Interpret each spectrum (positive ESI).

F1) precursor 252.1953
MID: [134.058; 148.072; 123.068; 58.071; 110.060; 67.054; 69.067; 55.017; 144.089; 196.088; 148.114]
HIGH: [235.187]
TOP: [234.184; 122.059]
The ion is C15H26NO2+. It comes off at 1.3 min.
Peaks:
234.184 = C15H24NO+ (loss of H2O)
122.059 = C7H8NO+ (loss of C8H18O)
110.060 = C6H8NO+ (loss of C9H18O)
67.054 = C5H7+ (loss of C10H19NO2)
55.017 = C3H3O+ (loss of C12H23NO)

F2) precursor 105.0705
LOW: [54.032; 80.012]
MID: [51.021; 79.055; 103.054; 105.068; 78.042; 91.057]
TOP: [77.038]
The ion is C8H9+. It comes off at 1.5 min.
Peaks:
79.055 = C6H7+ (loss of C2H2)
77.038 = C6H5+ (loss of C2H4)
51.021 = C4H3+ (loss of C4H6)

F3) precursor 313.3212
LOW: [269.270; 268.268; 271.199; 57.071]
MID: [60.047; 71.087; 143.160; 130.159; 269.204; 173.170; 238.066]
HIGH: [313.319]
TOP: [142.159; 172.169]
Likely formula C19H40N2O ([M+H]+, ion C19H41N2O+). It comes off at 2.3 min.
Peaks:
313.319 = C19H41N2O+ precursor
172.169 = C10H22NO+ (loss of C9H19N)
142.159 = C9H20N+ (loss of C10H21NO)
130.159 = C8H20N+ (loss of C11H21NO)
71.087 = C5H11+
Candidates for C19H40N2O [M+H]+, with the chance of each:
CCCCCCCCNCCC(=O)NCCCCCCCC (in silico) 0.16
none of these 0.84

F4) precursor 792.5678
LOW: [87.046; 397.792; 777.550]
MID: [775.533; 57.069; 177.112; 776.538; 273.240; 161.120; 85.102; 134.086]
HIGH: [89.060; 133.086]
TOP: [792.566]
The ion is C38H82NO15+. Class: Organooxygen compounds. It comes off at 2.3 min.
Peaks:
792.566 = C38H82NO15+ precursor
775.533 = C38H79O15+ (loss of NH3)
273.240 = C16H33O3+
177.112 = C8H17O4+
133.086 = C6H13O3+
89.060 = C4H9O2+
85.102 = C6H13+
57.069 = C4H9+

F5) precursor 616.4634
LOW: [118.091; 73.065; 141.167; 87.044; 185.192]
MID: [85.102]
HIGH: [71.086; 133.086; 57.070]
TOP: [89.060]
Likely formula C30H62O11 ([M+NH4]+, ion C30H66NO11+). Class: Organooxygen compounds. It comes off at 2.3 min.
Peaks:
133.086 = C6H13O3+
89.060 = C4H9O2+
87.044 = C4H7O2+
85.102 = C6H13+
73.065 = C4H9O+
71.086 = C5H11+
57.070 = C4H9+
Candidates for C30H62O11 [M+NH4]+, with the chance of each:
CCCCCCCCCCOCCOCCOCCOCCOCCOCCOCCOCCOCCOCCO 0.46
none of these 0.54

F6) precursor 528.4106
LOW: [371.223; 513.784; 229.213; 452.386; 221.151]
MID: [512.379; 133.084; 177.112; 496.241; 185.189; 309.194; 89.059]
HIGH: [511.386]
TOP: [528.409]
The ion is C26H58NO9+. Class: Organooxygen compounds. It comes off at 2.3 min.
Peaks:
528.409 = C26H58NO9+ precursor
512.379 = C25H54NO9+ (loss of CH4)
511.386 = C26H55O9+ (loss of NH3)
371.223 = C16H35O9+ (loss of C10H23N)
229.213 = C14H29O2+
221.151 = C14H21O2+
185.189 = C12H25O+
177.112 = C8H17O4+
133.084 = C6H13O3+
89.059 = C4H9O2+

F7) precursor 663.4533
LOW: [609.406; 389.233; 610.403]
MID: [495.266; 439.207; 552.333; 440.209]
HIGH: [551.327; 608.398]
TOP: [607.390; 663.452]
Tentative: Tris(2,4-di-tert-butylphenyl)phosphate (C42H63O4P, [M+H]+), C(C)(C)(C)c1cc(C(C)(C)C)ccc1OP(=O)(Oc1ccc(C(C)(C)C)cc1C(C)(C)C)Oc1ccc(C(C)(C)C)cc1C(C)(C)C, or a close isomer. Belongs to Organic acids and derivatives > Organic phosphoric acids and derivatives. It comes off at 3.8 min.
Peaks:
663.452 = C42H64O4P+ precursor
607.390 = C38H56O4P+ (loss of C4H8)
551.327 = C34H48O4P+ (loss of C8H16)
495.266 = C30H40O4P+ (loss of C12H24)

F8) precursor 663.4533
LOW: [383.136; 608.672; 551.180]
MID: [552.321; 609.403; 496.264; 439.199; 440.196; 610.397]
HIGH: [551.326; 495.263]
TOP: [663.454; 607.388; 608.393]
Level 3: C42H63O4P | [M+H]+ | Tris(2,4-di-tert-butylphenyl)phosphate or isomer | c1cc(OP(=O)(Oc2ccc(C(C)(C)C)cc2C(C)(C)C)Oc2ccc(C(C)(C)C)cc2C(C)(C)C)c(C(C)(C)C)cc1C(C)(C)C. (Organic acids and derivatives / Organic phosphoric acids and derivatives). It comes off at 3.8 min.
Peaks:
663.454 = C42H64O4P+ precursor
609.403 = C38H58O4P+ (loss of C4H6)
607.388 = C38H56O4P+ (loss of C4H8)
551.326 = C34H48O4P+ (loss of C8H16)
495.263 = C30H40O4P+ (loss of C12H24)
383.136 = C22H24O4P+

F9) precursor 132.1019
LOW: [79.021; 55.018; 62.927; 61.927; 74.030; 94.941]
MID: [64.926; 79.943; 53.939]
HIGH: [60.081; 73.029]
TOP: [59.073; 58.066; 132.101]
The ion is C6H14NO2+. Class: Organonitrogen compounds. It comes off at 4.2 min.
Peaks:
132.101 = C6H14NO2+ precursor
73.029 = C3H5O2+ (loss of C3H9N)
60.081 = C3H10N+ (loss of C3H4O2)
58.066 = C3H8N+ (loss of C3H6O2)
Candidates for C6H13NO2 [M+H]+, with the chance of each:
Beta-alanine betaine, C[N+](C)(C)CCC(=O)[O-] 0.52
none of these 0.48

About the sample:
Sample origin: Antarctic bacteria
MS platform: Agilent QTOF
Study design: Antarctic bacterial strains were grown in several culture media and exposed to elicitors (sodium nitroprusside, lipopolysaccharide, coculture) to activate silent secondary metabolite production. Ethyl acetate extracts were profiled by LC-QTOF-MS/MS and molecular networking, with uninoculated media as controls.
Run details: medium: CGA; treatment: sodium nitroprusside (SNP)
Title: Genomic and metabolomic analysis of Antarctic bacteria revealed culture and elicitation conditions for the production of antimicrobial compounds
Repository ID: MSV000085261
